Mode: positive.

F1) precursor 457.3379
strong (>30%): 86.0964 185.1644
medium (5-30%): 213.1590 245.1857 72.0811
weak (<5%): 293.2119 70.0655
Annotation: Peaks explained: 185.1644 C10H21N2O+, 86.0964 C5H12N+. Likely formula C23H44N4O5 ([M+H]+, ion C23H45N4O5+). Observed at 205 s.

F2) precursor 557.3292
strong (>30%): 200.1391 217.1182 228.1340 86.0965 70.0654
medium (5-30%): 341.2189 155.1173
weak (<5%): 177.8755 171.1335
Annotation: Assigned ions: 228.1340 C10H18N3O3+, 217.1182 C9H17N2O4+, 200.1391 C9H18N3O2+, 86.0965 C5H12N+. Likely formula C25H44N6O8 ([M+H]+, ion C25H45N6O8+). Class: Polypeptides. Observed at 167 s.

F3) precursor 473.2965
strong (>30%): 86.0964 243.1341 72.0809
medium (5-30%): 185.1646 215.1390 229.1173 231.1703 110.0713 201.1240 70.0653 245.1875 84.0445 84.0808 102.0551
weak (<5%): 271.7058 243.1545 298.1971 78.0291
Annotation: Fragment formulas: 243.1341 C11H19N2O4+, 86.0964 C5H12N+, 72.0809 C4H10N+. Likely formula C22H40N4O7 ([M+H]+, ion C22H41N4O7+). Observed at 184 s.

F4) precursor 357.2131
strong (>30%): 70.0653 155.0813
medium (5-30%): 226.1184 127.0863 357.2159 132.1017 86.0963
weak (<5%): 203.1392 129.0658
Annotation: Fragments: 226.1184 C10H16N3O3+, 155.0813 C7H11N2O2+, 70.0653 C4H8N+. Likely formula C16H28N4O5 ([M+H]+, ion C16H29N4O5+). Observed at 181 s.
Structure candidates for C16H28N4O5 [M+H]+, most likely first: CC(C)CC(NC(=O)C(C)NC(=O)CNC(=O)C1CCCN1)C(=O)O (in silico), p=0.12; CCC(C)C(NC(=O)C(C)NC(=O)CNC(=O)C1CCCN1)C(=O)O (in silico), p=0.06; not listed, p=0.82

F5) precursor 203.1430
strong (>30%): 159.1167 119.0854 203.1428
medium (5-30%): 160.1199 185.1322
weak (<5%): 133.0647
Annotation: Main product ions: 185.1322 C14H17+, 159.1167 C12H15+, 133.0647 C9H9O+, 119.0854 C9H11+. Composition C14H19O+; not identified further. Possibly formed in the source. Observed at 177 s.

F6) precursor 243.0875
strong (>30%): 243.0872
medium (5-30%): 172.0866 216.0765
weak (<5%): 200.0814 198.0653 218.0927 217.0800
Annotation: Losses: CHN (hydrogen cyanide) to 216.0765. Neutral formula C12H10N4O2 ([M+H]+); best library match lumichrome, SMILES Cc1cc2nc3[nH]c(=O)[nH]c(=O)c3nc2cc1C. Observed at 193 s.

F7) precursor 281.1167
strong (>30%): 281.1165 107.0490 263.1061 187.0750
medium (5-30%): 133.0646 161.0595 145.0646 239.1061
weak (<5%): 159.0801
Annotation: Peaks explained: 263.1061 C18H15O2+, 107.0490 C7H7O+. Composition C18H17O3+; not identified further. Observed at 195 s.

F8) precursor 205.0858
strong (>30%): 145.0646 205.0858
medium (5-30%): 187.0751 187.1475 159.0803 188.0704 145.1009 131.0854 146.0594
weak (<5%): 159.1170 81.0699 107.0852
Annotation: Fragments: 187.0751 C12H11O2+, 145.0646 C10H9O+. Composition C12H13O3+; not identified further. Observed at 197 s.

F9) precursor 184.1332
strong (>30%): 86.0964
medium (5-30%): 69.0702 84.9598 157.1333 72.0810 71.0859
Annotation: Fragment formulas: 86.0964 C5H12N+, 72.0810 C4H10N+, 71.0859 C5H11+, 69.0702 C5H9+. Composition C10H18NO2+; not identified further. Observed at 167 s.

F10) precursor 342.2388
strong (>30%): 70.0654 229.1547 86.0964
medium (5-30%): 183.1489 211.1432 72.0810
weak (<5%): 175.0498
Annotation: Putatively diprotin A (C17H31N3O4, [M+H]+): CCC(C)C(N)C(=O)N1CCCC1C(=O)NC(C(=O)O)C(C)CC Regioisomers cannot be ruled out by MS2. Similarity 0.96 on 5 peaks. Observed at 165 s.

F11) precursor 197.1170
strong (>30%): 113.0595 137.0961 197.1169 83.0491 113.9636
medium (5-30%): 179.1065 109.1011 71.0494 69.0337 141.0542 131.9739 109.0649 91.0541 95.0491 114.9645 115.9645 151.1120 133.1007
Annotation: Fragments: 137.0961 C9H13O+, 113.0595 C6H9O2+, 83.0491 C5H7O+. Composition C11H17O3+; not identified further. Observed at 179 s.

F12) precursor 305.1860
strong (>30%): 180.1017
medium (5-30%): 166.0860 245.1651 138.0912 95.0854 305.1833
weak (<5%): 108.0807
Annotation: Composition C17H25N2O3+; not identified further. Observed at 197 s.

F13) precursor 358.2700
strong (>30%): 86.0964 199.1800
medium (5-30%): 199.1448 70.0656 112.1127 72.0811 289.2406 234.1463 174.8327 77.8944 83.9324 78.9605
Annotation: Fragments: 199.1800 C11H23N2O+, 86.0964 C5H12N+. Likely formula C18H35N3O4 ([M+H]+, ion C18H36N3O4+). Observed at 185 s.
Structure candidates for C18H35N3O4 [M+H]+, most likely first: Leu-leu-leu, CC(C)CC(N)C(=O)NC(CC(C)C)C(=O)NC(CC(C)C)C(=O)O, p=0.13; not listed, p=0.87

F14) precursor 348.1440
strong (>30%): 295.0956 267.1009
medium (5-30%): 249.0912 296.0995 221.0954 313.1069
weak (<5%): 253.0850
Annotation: Peaks explained: 295.0956 C18H15O4+, 267.1009 C17H15O3+, 249.0912 C17H13O2+. Composition C18H22NO6+; not identified further. Observed at 204 s.

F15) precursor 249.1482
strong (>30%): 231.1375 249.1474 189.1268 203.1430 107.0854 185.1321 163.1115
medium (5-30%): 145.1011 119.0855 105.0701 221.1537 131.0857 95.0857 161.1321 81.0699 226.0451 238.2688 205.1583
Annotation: Assigned ions: 231.1375 C15H19O2+, 203.1430 C14H19O+, 189.1268 C13H17O+, 185.1321 C14H17+, 163.1115 C11H15O+, 107.0854 C8H11+. Composition C15H21O3+; not identified further. Observed at 177 s.

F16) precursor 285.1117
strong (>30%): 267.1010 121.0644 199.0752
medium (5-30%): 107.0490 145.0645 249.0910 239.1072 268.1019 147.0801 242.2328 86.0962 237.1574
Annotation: Peaks explained: 267.1010 C17H15O3+, 199.0752 C13H11O2+, 121.0644 C8H9O+, 107.0490 C7H7O+. Likely formula C17H16O4 ([M+H]+, ion C17H17O4+). Observed at 189 s.

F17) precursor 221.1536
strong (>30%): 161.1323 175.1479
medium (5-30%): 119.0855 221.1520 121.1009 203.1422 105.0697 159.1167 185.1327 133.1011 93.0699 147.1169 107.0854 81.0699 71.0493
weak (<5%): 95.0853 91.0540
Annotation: Peaks explained: 175.1479 C13H19+, 161.1323 C12H17+, 121.1009 C9H13+, 119.0855 C9H11+. Composition C14H21O2+; not identified further. Possibly formed in the source. Observed at 177 s.

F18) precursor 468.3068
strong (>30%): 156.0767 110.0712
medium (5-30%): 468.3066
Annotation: Fragments: 156.0767 C6H10N3O2+, 110.0712 C5H8N3+. Composition C24H42N3O6+; not identified further. Observed at 214 s.

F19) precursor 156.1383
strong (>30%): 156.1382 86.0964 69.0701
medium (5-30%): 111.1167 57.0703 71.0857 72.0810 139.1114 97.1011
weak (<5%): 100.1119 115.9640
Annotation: Assigned ions: 111.1167 C8H15+, 86.0964 C5H12N+, 69.0701 C5H9+. Composition C9H18NO+; not identified further. Observed at 165 s.

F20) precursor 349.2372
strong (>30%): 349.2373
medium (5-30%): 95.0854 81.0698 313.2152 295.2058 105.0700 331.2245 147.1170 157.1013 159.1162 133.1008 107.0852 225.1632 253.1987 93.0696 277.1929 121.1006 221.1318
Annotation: Assigned ions: 313.2152 C21H29O2+, 295.2058 C21H27O+, 147.1170 C11H15+, 105.0700 C8H9+, 95.0854 C7H11+, 81.0698 C6H9+. Composition C21H33O4+; not identified further. Observed at 210 s.

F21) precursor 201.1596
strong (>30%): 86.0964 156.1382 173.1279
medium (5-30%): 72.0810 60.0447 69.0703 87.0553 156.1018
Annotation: Fragments: 173.1279 C8H17N2O2+, 156.1382 C9H18NO+, 86.0964 C5H12N+, 72.0810 C4H10N+, 69.0703 C5H9+, 60.0447 C2H6NO+. Composition C10H21N2O2+; not identified further. Observed at 166 s.

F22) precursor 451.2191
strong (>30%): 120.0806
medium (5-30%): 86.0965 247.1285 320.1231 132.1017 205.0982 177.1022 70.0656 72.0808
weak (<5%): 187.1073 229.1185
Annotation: Assigned ions: 120.0806 C8H10N+, 86.0965 C5H12N+. Likely formula C21H30N4O7 ([M+H]+, ion C21H31N4O7+). Observed at 169 s.
Structure candidates for C21H30N4O7 [M+H]+, most likely first: CCC(C)C(NC(=O)C(CC(=O)O)NC(=O)CNC(=O)C(N)Cc1ccccc1)C(=O)O (in silico), p=0.12; CC(C)CC(NC(=O)C(CC(=O)O)NC(=O)CNC(=O)C(N)Cc1ccccc1)C(=O)O (in silico), p=0.03; not listed, p=0.85

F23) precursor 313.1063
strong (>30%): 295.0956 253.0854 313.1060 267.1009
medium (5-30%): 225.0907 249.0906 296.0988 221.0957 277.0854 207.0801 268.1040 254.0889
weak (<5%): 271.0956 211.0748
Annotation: Peaks explained: 295.0956 C18H15O4+, 253.0854 C16H13O3+. Likely formula C18H16O5 ([M+H]+, ion C18H17O5+). Observed at 204 s.

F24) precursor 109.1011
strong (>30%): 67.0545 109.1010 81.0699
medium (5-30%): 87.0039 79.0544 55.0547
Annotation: Fragments: 81.0699 C6H9+, 79.0544 C6H7+, 67.0545 C5H7+. Composition C8H13+; not identified further. Observed at 202 s.

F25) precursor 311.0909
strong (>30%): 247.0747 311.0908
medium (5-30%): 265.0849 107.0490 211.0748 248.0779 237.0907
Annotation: Likely formula C18H14O5 ([M+H]+, ion C18H15O5+). Observed at 191 s.

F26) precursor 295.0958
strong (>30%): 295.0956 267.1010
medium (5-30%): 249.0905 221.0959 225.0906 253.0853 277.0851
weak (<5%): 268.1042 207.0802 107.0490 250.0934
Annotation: Assigned ions: 267.1010 C17H15O3+, 249.0905 C17H13O2+, 221.0959 C16H13O+. Composition C18H15O4+; not identified further. Observed at 203 s.

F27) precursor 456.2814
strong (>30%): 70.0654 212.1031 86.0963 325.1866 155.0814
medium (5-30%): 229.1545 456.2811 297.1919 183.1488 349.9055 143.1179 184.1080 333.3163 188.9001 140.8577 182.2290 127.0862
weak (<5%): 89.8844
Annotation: Likely formula C21H37N5O6 ([M+H]+, ion C21H38N5O6+). Class: Polypeptides. Observed at 173 s.

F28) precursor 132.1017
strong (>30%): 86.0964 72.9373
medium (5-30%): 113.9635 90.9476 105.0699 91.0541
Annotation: Likely formula C6H13NO2 ([M+H]+, ion C6H14NO2+). Observed at 202 s.
Structure candidates for C6H13NO2 [M+H]+, most likely first: Leucine, CC(C)CC(N)C(=O)O, p=0.47; Isoleucine, CCC(C)C(N)C(=O)O, p=0.06; not listed, p=0.47

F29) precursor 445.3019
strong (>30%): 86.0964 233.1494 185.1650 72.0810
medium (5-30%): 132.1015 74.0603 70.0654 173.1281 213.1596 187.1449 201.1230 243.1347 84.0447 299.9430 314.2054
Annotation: Main product ions: 233.1494 C10H21N2O4+, 185.1650 C10H21N2O+, 86.0964 C5H12N+. Likely formula C21H40N4O6 ([M+H]+, ion C21H41N4O6+). Observed at 179 s.

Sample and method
Species: Rattus
Instrument: Q Exactive
Preparation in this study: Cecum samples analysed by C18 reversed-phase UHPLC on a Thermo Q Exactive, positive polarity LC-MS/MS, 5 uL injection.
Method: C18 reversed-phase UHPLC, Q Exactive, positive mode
Material: cecum
Title: SEED - Rat Cecum
